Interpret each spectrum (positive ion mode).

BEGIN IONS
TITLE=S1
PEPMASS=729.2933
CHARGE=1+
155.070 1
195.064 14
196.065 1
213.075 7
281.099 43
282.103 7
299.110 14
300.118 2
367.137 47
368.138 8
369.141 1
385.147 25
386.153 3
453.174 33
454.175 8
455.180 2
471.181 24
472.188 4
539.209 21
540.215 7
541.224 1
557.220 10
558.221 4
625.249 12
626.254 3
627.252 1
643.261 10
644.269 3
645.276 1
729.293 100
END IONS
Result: Likely formula C32H50O17 ([M+Na]+, ion C32H50NaO17+). Likely class: Carboxylic acids and derivatives. Estimated probability 0.98. Observed at 5.2 min.
Candidates for C32H50O17 [M+Na]+, with the chance of each: 23% CC(O)CC(=O)OC(C)CC(=O)OC(C)CC(=O)OC(C)CC(=O)OC(C)CC(=O)OC(C)CC(=O)OC(C)CC(=O)OC(C)CC(=O)O (in silico); 77% not listed
Fragment ions: 195.064 C8H12NaO4+; 281.099 C12H18NaO6+; 299.110 C12H20NaO7+; 539.209 C24H36NaO12+; 557.220 C24H38NaO13+; 729.293 C32H50NaO17+ precursor

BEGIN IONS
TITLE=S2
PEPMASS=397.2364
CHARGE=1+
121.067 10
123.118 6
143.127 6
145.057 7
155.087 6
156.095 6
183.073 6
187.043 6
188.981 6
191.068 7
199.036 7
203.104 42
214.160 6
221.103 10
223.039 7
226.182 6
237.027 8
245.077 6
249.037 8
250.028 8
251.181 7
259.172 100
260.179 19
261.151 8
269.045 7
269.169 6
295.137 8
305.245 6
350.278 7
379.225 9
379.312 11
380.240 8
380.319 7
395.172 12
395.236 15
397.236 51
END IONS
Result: Ion formula C25H33O4+; adduct and structure open. Estimated probability 0.93. Observed at 4.7 min.
Candidates for C25H32O4 [M+H]+, with the chance of each: 15% COc1cc2c(cc1OC)C1(CC2(C)C)CC(C)(C)c2cc(OC)c(OC)cc21; 7% COc1cc2c(cc1C)OC1(CC2(C)C)CC(C)(C)c2cc(OC)c(C)cc2O1; 78% not listed
Fragment ions: 123.118 C9H15+; 155.087 C12H11+; 251.181 C19H23+; 259.172 C17H23O2+; 260.179 C17H24O2+•; 261.151 C16H21O3+; 397.236 C25H33O4+ precursor

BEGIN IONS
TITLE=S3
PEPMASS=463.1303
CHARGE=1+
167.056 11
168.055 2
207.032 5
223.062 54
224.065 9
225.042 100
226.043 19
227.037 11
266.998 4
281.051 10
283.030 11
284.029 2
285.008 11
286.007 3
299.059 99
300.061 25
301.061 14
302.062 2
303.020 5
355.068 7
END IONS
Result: Ion formula C23H22F3N2O3S+; adduct and structure open. Estimated probability 0.92. Observed at 7.1 min.
Fragment ions: 223.062 C9H13F2O2S+; 303.020 C15H6F3N2S+

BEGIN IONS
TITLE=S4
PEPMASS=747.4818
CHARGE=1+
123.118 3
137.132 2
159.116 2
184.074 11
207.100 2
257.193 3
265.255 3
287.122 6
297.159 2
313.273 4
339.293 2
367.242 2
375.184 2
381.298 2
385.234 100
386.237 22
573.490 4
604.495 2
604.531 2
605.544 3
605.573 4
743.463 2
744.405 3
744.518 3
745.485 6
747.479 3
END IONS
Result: Ion formula C44H68NaO8+; adduct and structure open. Likely class: Benzene and substituted derivatives. Estimated probability 0.96. Observed at 8.0 min.
Fragment ions: 184.074 C9H12O4+•; 385.234 C22H34NaO4+; 747.479 C44H68NaO8+ precursor

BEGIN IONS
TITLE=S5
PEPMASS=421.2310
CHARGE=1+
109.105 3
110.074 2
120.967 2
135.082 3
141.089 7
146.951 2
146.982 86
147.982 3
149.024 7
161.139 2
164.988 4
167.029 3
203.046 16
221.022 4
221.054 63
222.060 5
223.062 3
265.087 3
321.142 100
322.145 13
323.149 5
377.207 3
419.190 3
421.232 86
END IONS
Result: [M+Na]+, C18H39O7P, CCCCOCCOP(=O)(OCCOCCCC)OCCOCCCC, Tri(butoxyethyl)phosphate [level 2]. Class: Organic acids and derivatives / Organic phosphoric acids and derivatives. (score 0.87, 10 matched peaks). Observed at 6.3 min.
Fragment ions: 141.089 C6H14NaO2+; 146.982 C2H5NaO4P+; 203.046 C6H13NaO4P+; 421.232 C18H39NaO7P+ precursor

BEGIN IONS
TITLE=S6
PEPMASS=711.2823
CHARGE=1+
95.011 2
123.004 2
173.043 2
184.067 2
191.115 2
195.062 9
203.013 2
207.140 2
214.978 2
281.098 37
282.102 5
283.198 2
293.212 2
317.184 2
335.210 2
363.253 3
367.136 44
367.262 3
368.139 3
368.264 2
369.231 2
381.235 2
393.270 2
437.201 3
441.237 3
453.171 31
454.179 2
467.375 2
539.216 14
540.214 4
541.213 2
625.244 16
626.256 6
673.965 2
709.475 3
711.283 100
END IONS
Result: Ion formula C32H48NaO16+; adduct and structure open. Estimated probability 0.99. Observed at 6.1 min.
Fragment ions: 281.098 C21H13O+; 367.262 C23H36NaO2+; 369.231 C20H33O6+; 441.237 C19H37O11+; 711.283 C32H48NaO16+ precursor

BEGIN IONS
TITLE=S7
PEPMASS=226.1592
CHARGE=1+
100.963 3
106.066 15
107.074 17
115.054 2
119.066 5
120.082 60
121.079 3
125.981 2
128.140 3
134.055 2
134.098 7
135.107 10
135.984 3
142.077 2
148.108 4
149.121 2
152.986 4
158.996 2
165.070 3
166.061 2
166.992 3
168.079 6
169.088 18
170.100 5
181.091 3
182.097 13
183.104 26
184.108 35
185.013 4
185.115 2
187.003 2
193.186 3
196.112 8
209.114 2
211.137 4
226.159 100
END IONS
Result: Ion formula C16H20N+; adduct and structure open. Estimated probability 1.00. Observed at 6.8 min.
Fragment ions: 106.066 C7H8N+; 107.074 C7H9N+•; 120.082 C8H10N+; 169.088 C12H11N+•; 182.097 C13H12N+ (loss of C3H8); 183.104 C13H13N+•; 196.112 C14H14N+ (loss of C2H6); 226.159 C16H20N+ precursor

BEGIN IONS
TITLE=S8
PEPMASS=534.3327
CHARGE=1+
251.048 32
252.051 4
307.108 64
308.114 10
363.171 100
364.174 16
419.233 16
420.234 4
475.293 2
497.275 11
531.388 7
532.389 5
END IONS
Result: Likely formula C30H45O5P ([M+NH4]+, ion C30H49NO5P+). Estimated probability 0.93. Observed at 7.0 min.
Candidates for C30H45O5P [M+NH4]+, with the chance of each: 22% CC(=O)OP(=O)(Oc1ccc(C(C)(C)C)cc1C(C)(C)C)Oc1ccc(C(C)(C)C)cc1C(C)(C)C (in silico); 78% not listed
Fragment ions: 251.048 C12H12O4P+; 307.108 C16H20O4P+; 363.171 C20H28O4P+

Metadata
Acquired on: maXis
Study design: Fungus garden of the leafcutter-like ant Trachymyrmex septentrionalis was deconstructed into fungus garden samples, corn flour substrate, ant trash and ants. Extracts were profiled by LC-MS/MS to map the chemistry of each component.
Sample metadata: method: C18 reversed phase, ESI positive, maXis Q-TOF; run type: blank
Title: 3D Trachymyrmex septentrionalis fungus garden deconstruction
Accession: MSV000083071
